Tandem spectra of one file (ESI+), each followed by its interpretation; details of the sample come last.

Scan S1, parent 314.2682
strong (>30%): 210.2220 [C14H28N+] 256.2271 [C15H30NO2+ (C3H6O lost)]
medium (5-30%): 86.0965 [C5H12N+] 142.1592 [C9H20N+] 245.0754
Annotation: Tentative composition C18H36NO3+. Likely class: Carboxylic acids and derivatives. It comes off at 279 s.

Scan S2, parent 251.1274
strong (>30%): 209.1169 [C12H17O3+ (C2H2O lost)]
medium (5-30%): 97.0646 [C6H9O+] 117.0544 [C5H9O3+] 153.0544 [C8H9O3+ (C6H10O lost)]
weak (<5%): 57.0700 60.9140 67.0543 93.0697 107.0860 133.1013 139.0388 [C7H7O3+] 159.0876 215.1793 242.0574
Annotation: Ion formula C14H19O4+; adduct and structure open. It comes off at 313 s.
Candidates, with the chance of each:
  CCCCCc1oc(CCC(=O)O)c(C(=O)O)c1C as [M+H-H2O]+ (12%)
  (7-methoxy-2,2-dimethyl-3,4-dihydrochromen-6-yl) acetate, COc1cc2c(cc1OC(C)=O)CCC(C)(C)O2 as [M+H]+ (10%)
  not listed (78%)

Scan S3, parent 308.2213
strong (>30%): 290.2107 [C18H28NO2+ (H2O lost)] 308.2211 [precursor]
weak (<5%): 69.0448 121.8339 122.0596 136.0754 141.0960 179.1304 192.1361 262.2165 [C17H28NO+ (CH2O2 lost)] 272.1995 291.2136
Annotation: Ion C18H30NO3+, likely [M+H]+ of C18H29NO3; structure open. It comes off at 236 s.
Candidates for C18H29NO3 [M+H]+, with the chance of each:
  1-hydroxy-12-(5-hydroxy-6-methylpyridin-2-yl)dodecan-6-one, Cc1nc(CCCCCCC(=O)CCCCCO)ccc1O (6%)
  12-(4-hydroxyanilino)dodecanoic acid, O=C(O)CCCCCCCCCCCNc1ccc(O)cc1 (4%)
  O=C(O)CC1(CN2CC3(CCCCC3)CC2=O)CCCCC1 (3%)
  not listed (87%)

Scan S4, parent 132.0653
strong (>30%): 56.0499 [C3H6N+ (C2H4O3 lost)] 72.9373 74.0602 [C3H8NO+ (C2H2O2 lost)] 86.0600 [C4H8NO+ (CH2O2 lost)] 90.9476 113.9636 132.0654 [precursor]
medium (5-30%): 60.0448 [C2H6NO+ (C3H4O2 lost)] 86.0962 88.0392 [C3H6NO2+ (C2H4O lost)] 90.9031 102.0548 [C4H8NO2+ (CH2O lost)] 108.9580
weak (<5%): 58.0655
Annotation: Ion formula C5H10NO3+; adduct and structure open. It comes off at 46 s.

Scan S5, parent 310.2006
strong (>30%): 85.0284 [C4H5O2+]
medium (5-30%): 156.0116 156.0765 310.1996 [precursor]
weak (<5%): 93.0697 108.0443 108.8804 121.1015 149.0956 [C10H13O+] 217.8182 256.8783
Annotation: Ion formula C17H28NO4+; adduct and structure open. Likely class: Fatty Acyls. It comes off at 232 s.

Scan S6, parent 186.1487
strong (>30%): 56.0499 [C3H6N+] 84.9597 88.0215 109.1011 [C8H13+ (C2H7NO2 lost)] 154.1225 [C9H16NO+ (CH4O lost)] 186.1483 [precursor]
medium (5-30%): 53.0663 67.0546 [C5H7+] 69.0702 [C5H9+] 83.9004 119.0858 [C9H11+ (CH9NO2 lost)] 171.0088 175.0310
Annotation: Ion C10H20NO2+, likely [M+H]+ of C10H19NO2; structure open. It comes off at 200 s.
Candidates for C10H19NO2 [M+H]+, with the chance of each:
  methyl 2-[1-(aminomethyl)cyclohexyl]acetate, COC(=O)CC1(CN)CCCCC1 (50%)
  not listed (50%)

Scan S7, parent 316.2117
strong (>30%): 102.0913 [C5H12NO+]
medium (5-30%): 62.0605 [C2H8NO+] 123.1168 [C9H15+] 316.2115 [precursor]
weak (<5%): 81.0701 84.0808 115.0392 128.1067 130.9046 152.1624 276.8208
Annotation: Ion C16H30NO5+, likely [M+H]+ of C16H29NO5; structure open. Likely class: Fatty Acyls. It comes off at 123 s.
Candidates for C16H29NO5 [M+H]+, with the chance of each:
  COC(=O)CCC(=O)OCCN1C(C)(C)CC(O)CC1(C)C (11%)
  CC1(C)CC(OC(=O)CCCC(=O)O)CC(C)(C)N1CCO (in silico) (3%)
  COC(=O)CCC(=O)OC1CC(C)(C)N(CCO)C(C)(C)C1 (in silico) (3%)
  not listed (83%)

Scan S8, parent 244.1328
strong (>30%): 62.0604 [C2H8NO+] 198.1279 [C14H16N+ (CH2O2 lost)] 244.1324 [precursor]
medium (5-30%): 57.0704 [C4H9+] 58.0174 71.0856 [C5H11+] 75.8893
Annotation: Ion C15H18NO2+, likely [M+H]+ of C15H17NO2; structure open. It comes off at 313 s.
Candidates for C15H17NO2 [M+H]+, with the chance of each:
  3-methyl-2-(naphthalen-2-ylamino)butanoic acid, CC(C)C(Nc1ccc2ccccc2c1)C(=O)O (47%)
  not listed (53%)

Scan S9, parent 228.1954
strong (>30%): 81.0699 [C6H9+] 95.0855 [C7H11+]
medium (5-30%): 51.9384 109.1013 [C8H13+] 119.0849 [C9H11+] 133.0329 175.1478 [C13H19+ (2 H2O + NH3 lost)]
Annotation: Ion formula C13H26NO2+; adduct and structure open. It comes off at 276 s.

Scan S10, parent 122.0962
strong (>30%): 122.0962 [precursor]
medium (5-30%): 67.0545 [C5H7+ (C3H5N lost)] 79.0178 79.0544 [C6H7+ (C2H5N lost)] 81.0699 [C6H9+ (C2H3N lost)] 95.0854 [C7H11+ (HCN lost)] 97.0076 100.0243
weak (<5%): 56.9652 88.0230 93.0699 [C7H9+ (CH3N lost)] 95.0491 105.0331 105.0700 [C8H9+ (NH3 lost)]
Annotation: Ion formula C8H12N+; adduct and structure open. It comes off at 181 s.

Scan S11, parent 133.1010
strong (>30%): 105.0697 [C8H9+ (C2H4 lost)] 133.1008 [precursor]
medium (5-30%): 72.9373 73.9377 74.9310 91.0541 [C7H7+ (C3H6 lost)] 92.9000 92.9718
weak (<5%): 66.9602
Annotation: Ion formula C10H13+; adduct and structure open. It comes off at 225 s.

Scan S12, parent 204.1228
strong (>30%): 85.0284 [C4H5O2+] 204.1229 [precursor]
medium (5-30%): 60.0812 [C3H10N+] 72.0810 116.0705 130.0498 145.0494 [C6H9O4+ (C3H9N lost)]
weak (<5%): 70.0654 86.0317 98.9753 132.0650 144.1015 [C7H14NO2+ (C2H4O2 lost)] 160.0606 162.9914
Annotation: Tentative: Acetylcarnitine (C9H18NO4, [M]+), CC(=O)OC(CC(=O)O)C[N+](C)(C)C, or a close isomer. In shorthand, CAR 2:0. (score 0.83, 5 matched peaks). It comes off at 25 s.

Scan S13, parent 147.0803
strong (>30%): 91.0541 [C7H7+ (C3H4O lost)] 147.0803 [precursor]
medium (5-30%): 119.0855 [C9H11+ (CO lost)] 124.0148 130.0287
weak (<5%): 72.9370 97.0077 102.9889 104.9085 105.0694 [C8H9+ (C2H2O lost)] 123.9642 128.9510 137.0961 142.0257
Annotation: Ion formula C10H11O+; adduct and structure open. It comes off at 229 s.

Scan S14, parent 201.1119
strong (>30%): 55.0547 [C4H7+] 101.0596 [C5H9O2+] 111.0440 [C6H7O2+ (C4H10O2 lost)] 129.0544 [C6H9O3+ (C4H8O lost)]
medium (5-30%): 83.0494 [C5H7O+] 147.0651 [C6H11O4+ (C4H6 lost)] 155.9753 183.1019 [C10H15O3+ (H2O lost)] 201.1118 [precursor]
weak (<5%): 55.9480 64.9579 94.1316 130.0573 130.8368
Annotation: Ion formula C10H17O4+; adduct and structure open. May be an in-source fragment. It comes off at 260 s.

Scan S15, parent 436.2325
strong (>30%): 117.0545 [C5H9O3+] 135.0802 [C9H11O+] 209.1170 [C12H17O3+]
medium (5-30%): 57.0339 [C3H5O+] 173.0956 [C12H13O+] 191.1062 [C12H15O2+] 251.1273 [C14H19O4+]
weak (<5%): 118.0572 161.0959 210.1192 233.1184 413.7707
Annotation: Ion C23H34NO7+, likely [M+NH4]+ of C23H30O7; structure open. Likely class: Benzene and substituted derivatives. It comes off at 274 s.
Candidates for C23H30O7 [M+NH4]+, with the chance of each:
  CC(=O)OCC(O)COc1ccc(C(C)(C)c2ccc(OCC(O)CO)cc2)cc1 (in silico) (20%)
  CC(=O)OC(CO)COc1ccc(C(C)(C)c2ccc(OCC(O)CO)cc2)cc1 (in silico) (4%)
  not listed (76%)

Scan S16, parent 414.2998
strong (>30%): 76.0395 [C2H6NO2+] 107.0855 [C8H11+] 121.1011 [C9H13+] 133.1010 [C10H13+] 135.1166 [C10H15+] 147.1167 [C11H15+] 158.0811 [C7H12NO3+] 161.1324 [C12H17+] 175.1480 [C13H19+] 201.1634 [C15H21+] 215.1793 [C16H23+] 321.2572 [C24H33+ (C2H7NO3 lost)] 339.2680 [C24H35O+ (C2H5NO2 lost)] 414.2999 [precursor]
Annotation: Ion formula C26H40NO3+; adduct and structure open. It comes off at 301 s.

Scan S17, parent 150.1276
strong (>30%): 95.0853 [C7H11+ (C3H5N lost)] 150.1277 [precursor]
medium (5-30%): 67.0546 [C5H7+ (C5H9N lost)] 81.0700 [C6H9+ (C4H7N lost)] 90.9032 93.0697 [C7H9+ (C3H7N lost)] 109.1007 [C8H13+ (C2H3N lost)]
Annotation: Ion formula C10H16N+; adduct and structure open. It comes off at 280 s.

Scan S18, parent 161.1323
strong (>30%): 91.0543 [C7H7+ (C5H10 lost)] 105.0696 [C8H9+ (C4H8 lost)] 119.0854 [C9H11+ (C3H6 lost)] 133.1012 [C10H13+ (C2H4 lost)] 161.1322 [precursor]
medium (5-30%): 78.9306 79.0548 [C6H7+ (C6H10 lost)] 81.0698 [C6H9+ (C6H8 lost)] 84.9598 93.0700 [C7H9+ (C5H8 lost)] 119.9566 138.0340
Annotation: Ion formula C12H17+; adduct and structure open. It comes off at 282 s.

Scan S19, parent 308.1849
strong (>30%): 85.0284 [C4H5O2+]
medium (5-30%): 123.0438 [C7H7O2+] 147.0802 [C10H11O+] 165.0909 [C10H13O2+] 249.1118 [C14H17O4+ (C3H9N lost)] 308.1850 [precursor]
weak (<5%): 60.0812 [C3H10N+] 86.0316 144.1018 148.0835 166.0943 250.1148 290.2110
Annotation: Ion formula C17H26NO4+; adduct and structure open. It comes off at 220 s.

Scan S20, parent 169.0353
strong (>30%): 141.0405 [C4H5N4O2+ (CO lost)] 169.0354 [precursor]
medium (5-30%): 124.0868 126.0297 [C4H4N3O2+ (HNCO lost)] 152.0089
weak (<5%): 55.0295 70.0402 96.0681 98.0349 [C3H4N3O+ (C2HNO2 lost)] 109.0759 124.0141 [C4H2N3O2+ (CH3NO lost)] 126.1025 144.0403 150.0915
Annotation: C5H4N4O3, seen as [M+H]+. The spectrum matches Uric acid, O=c1[nH]c(=O)[nH]c2[nH]c(=O)[nH]c12 (MSI level 2). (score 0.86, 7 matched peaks). It comes off at 26 s.

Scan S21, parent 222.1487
strong (>30%): 180.0202 204.1378 [C13H18NO+ (H2O lost)] 222.1489 [precursor]
medium (5-30%): 58.0653 [C3H8N+] 84.9593 92.9728 119.0492 [C8H7O+]
Annotation: Ion formula C13H20NO2+; adduct and structure open. It comes off at 148 s.

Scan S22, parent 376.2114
strong (>30%): 135.0802 [C9H11O+] 191.1064 [C12H15O2+ from *C(C)(C)c1ccc(OCC2CO2)cc1] 209.1170 [C12H17O3+ from *C(C)(C)c1ccc(OCC(O)CO)cc1]
medium (5-30%): 136.0835 161.0960 [C11H13O+] 173.0962 [C12H13O+] 192.1100 210.1203
weak (<5%): 57.0340 107.0490 338.8307 376.2136 [precursor]
Annotation: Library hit: Bisphenol A (2,3-dihydroxypropyl) glycidyl ether; C21H26O5; [M+NH4]+; CC(C)(c1ccc(OCC(O)CO)cc1)c1ccc(OCC2CO2)cc1. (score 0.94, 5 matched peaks). It comes off at 294 s.

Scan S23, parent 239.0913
strong (>30%): 179.0702 [C10H11O3+ (C2H4O2 lost)] 193.0857 [C11H13O3+ (CH2O2 lost)]
medium (5-30%): 221.0810 [C12H13O4+ (H2O lost)] 239.0911 [precursor]
weak (<5%): 66.0780 69.9270 74.0723 89.0598 143.0805 165.0546 [C9H9O3+ (C3H6O2 lost)] 175.0002 180.0726 187.7994 194.0897
Annotation: Ion C12H15O5+, likely [M+H]+ of C12H14O5; structure open. It comes off at 227 s.
Candidates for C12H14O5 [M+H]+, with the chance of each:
  3-carboxy-4-methyl-5-propylene-2-furanpropanoic acid, CC=Cc1oc(CCC(=O)O)c(C(=O)O)c1C (26%)
  3,4-dimethyl-5-carboxyethyl-2-furanacrylic acid, Cc1c(C=CC(=O)O)oc(CCC(=O)O)c1C (14%)
  CC1=CC(=O)C(CC(=O)O)(CC(=O)O)C(C)=C1 (4%)
  CC1=CC=C(C)C(CC(=O)O)(CC(=O)O)C1=O (3%)
  not listed (53%)

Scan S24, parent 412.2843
strong (>30%): 76.0395 [C2H6NO2+] 158.0812 [C7H12NO3+] 209.1322 [C16H17+] 213.1632 [C16H21+] 227.1434 [C16H19O+] 319.2418 [C24H31+ (C2H7NO3 lost)] 337.2521 [C24H33O+ (C2H5NO2 lost)] 412.2838 [precursor]
medium (5-30%): 107.0854 [C8H11+] 119.0854 [C9H11+] 159.1165 [C12H15+] 199.1474 [C15H19+] 227.1800 [C17H23+] 241.1947 [C18H25+]
Annotation: Ion formula C26H38NO3+; adduct and structure open. It comes off at 269 s.

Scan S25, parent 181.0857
strong (>30%): 181.0857 [precursor]
medium (5-30%): 56.9652 71.0493 [C4H7O+] 116.9717 121.0278 [C7H5O2+ (C3H8O lost)] 135.0438 [C8H7O2+ (C2H6O lost)] 135.0803 [C9H11O+ (CH2O2 lost)] 139.0387 [C7H7O3+ (C3H6 lost)] 153.0543 [C8H9O3+ (C2H4 lost)] 163.0751 [C10H11O2+ (H2O lost)]
weak (<5%): 79.0543 [C6H7+] 116.0019 134.0118 140.9514
Annotation: Ion C10H13O3+, likely [M+H]+ of C10H12O3; structure open. It comes off at 264 s.
Candidates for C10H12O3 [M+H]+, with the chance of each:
  1-(2,4-Dihydroxyphenyl)-1-butanone, CCCC(=O)c1ccc(O)cc1O (7%)
  4-hydroxy-6-[(E)-pent-1-enyl]pyran-2-one, CCCC=Cc1cc(O)cc(=O)o1 (5%)
  not listed (88%)

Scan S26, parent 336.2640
strong (>30%): 69.0450 [C3H5N2+] 336.2638 [precursor]
medium (5-30%): 319.2368 [C19H31N2O2+ (NH3 lost)]
weak (<5%): 95.0856 133.1006 137.9488 163.1715 177.9516 234.0937 296.0161 318.2049
Annotation: Ion C19H34N3O2+, likely [M+H]+ of C19H33N3O2; structure open. It comes off at 224 s.
Candidates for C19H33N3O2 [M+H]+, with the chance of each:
  NC(=O)CCCCCCCCCCCCCCC(=O)n1ccnc1 (in silico) (12%)
  11-amino-4-(1H-pyrrol-2-ylamino)pentadec-2-enoic acid, CCCCC(N)CCCCCCC(C=CC(=O)O)Nc1ccc[nH]1 (4%)
  not listed (84%)

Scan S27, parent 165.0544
strong (>30%): 95.0490 [C6H7O+ (C3H2O2 lost)] 119.0490 [C8H7O+ (CH2O2 lost)] 123.0439 [C7H7O2+ (C2H2O lost)] 139.0388 [C7H7O3+ (C2H2 lost)]
medium (5-30%): 56.9652 91.0542 [C7H7+ (C2H2O3 lost)] 130.0336 147.0440 [C9H7O2+ (H2O lost)] 148.0443 152.0285
weak (<5%): 98.0600 125.0413 141.1021 165.0544 [precursor]
Annotation: Ion formula C9H9O3+; adduct and structure open. It comes off at 23 s.

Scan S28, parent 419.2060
strong (>30%): 117.0545 [C5H9O3+] 135.0803 [C9H11O+] 209.1166 [C12H17O3+]
medium (5-30%): 57.0339 [C3H5O+] 173.0960 [C12H13O+]
weak (<5%): 61.9061 63.8895 142.0134 230.9508 251.1273 [C14H19O4+] 303.1125
Annotation: Ion C23H31O7+, likely [M+H]+ of C23H30O7; structure open. Likely class: Benzene and substituted derivatives. It comes off at 273 s.
Candidates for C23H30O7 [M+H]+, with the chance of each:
  CC(=O)OCC(O)COc1ccc(C(C)(C)c2ccc(OCC(O)CO)cc2)cc1 (in silico) (14%)
  CC(=O)OC(CO)COc1ccc(C(C)(C)c2ccc(OCC(O)CO)cc2)cc1 (in silico) (5%)
  not listed (81%)

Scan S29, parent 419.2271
strong (>30%): 101.0596 [C5H9O2+] 111.0441 [C6H7O2+] 129.0545 [C6H9O3+] 147.0651 [C6H11O4+] 201.1119 [C10H17O4+]
medium (5-30%): 55.0547 [C4H7+] 183.1015 [C10H15O3+] 274.2152 323.3467
weak (<5%): 76.0295 79.0973 215.7594 348.3124
Annotation: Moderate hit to (AA-BD)2 linear, O=C(O)CCCCC(=O)OCCCCOC(=O)CCCCC(=O)OCCCCO; C20H34O9 as [M+H]+. The formula is firmer than the structure. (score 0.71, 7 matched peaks). It comes off at 260 s.

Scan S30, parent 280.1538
strong (>30%): 85.0284 [C4H5O2+] 280.1541 [precursor]
medium (5-30%): 60.0811 [C3H10N+] 221.0807 [C12H13O4+ (C3H9N lost)]
weak (<5%): 57.0265 69.0451 72.0709 91.0540 96.1214
Annotation: Ion formula C15H22NO4+; adduct and structure open. Likely class: Fatty Acyls. It comes off at 135 s.

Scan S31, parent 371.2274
strong (>30%): 89.0597 [C4H9O2+ from *CCOCCO] 133.0858 [C6H13O3+ from *CCOCCOCCO]
medium (5-30%): 177.1122 [C8H17O4+ from *CCOCCOCCOCCO]
weak (<5%): 87.0440 90.0630 107.0701 371.2238 [precursor]
Annotation: C16H34O9, seen as [M+H]+; assigned to Octaethylene glycol, OCCOCCOCCOCCOCCOCCOCCOCCO. Likely class: Organooxygen compounds. It comes off at 148 s.
Candidates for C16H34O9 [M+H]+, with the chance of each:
  Octaethylene glycol, OCCOCCOCCOCCOCCOCCOCCOCCO (92%)
  not listed (8%)

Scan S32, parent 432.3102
strong (>30%): 76.0395 [C2H6NO2+] 158.0812 [C7H12NO3+] 414.2997 [C26H40NO3+ (H2O lost)]
medium (5-30%): 81.0699 [C6H9+] 121.1009 [C9H13+] 135.1168 [C10H15+] 147.1169 [C11H15+] 161.1323 [C12H17+] 163.1116 [C11H15O+] 175.1481 [C13H19+] 201.1641 [C15H21+] 321.2570 [C24H33+] 339.2659 415.3037
Annotation: Ion formula C26H42NO4+; adduct and structure open. Likely class: Steroids and steroid derivatives. It comes off at 302 s.

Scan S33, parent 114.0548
strong (>30%): 56.0499 [C3H6N+ (C2H2O2 lost)] 86.0600 [C4H8NO+ (CO lost)]
medium (5-30%): 58.0291 [C2H4NO+ (C3H4O lost)] 68.0497 [C4H6N+ (CH2O2 lost)] 72.9373 86.0711 90.9476 104.0818
weak (<5%): 56.9652 70.0654 [C4H8N+ (CO2 lost)] 72.0446 91.0573 96.0807 108.9582
Annotation: Ion formula C5H8NO2+; adduct and structure open. It comes off at 26 s.

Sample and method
Species: Homo sapiens
Instrument: Q Exactive
Preparation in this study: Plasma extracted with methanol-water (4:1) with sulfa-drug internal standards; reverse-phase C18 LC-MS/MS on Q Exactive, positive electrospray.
Sampling clock time: 5:20
Extract: methanol-water (4:1)
Method: C18 positive mode Q Exactive
Time: Visit2
Clinical group: sleep deprivation
Material: blood plasma
Dataset: ONR Primary - Human-Plasma
Keywords: GNPS, metabolomics, sleep, humans
MassIVE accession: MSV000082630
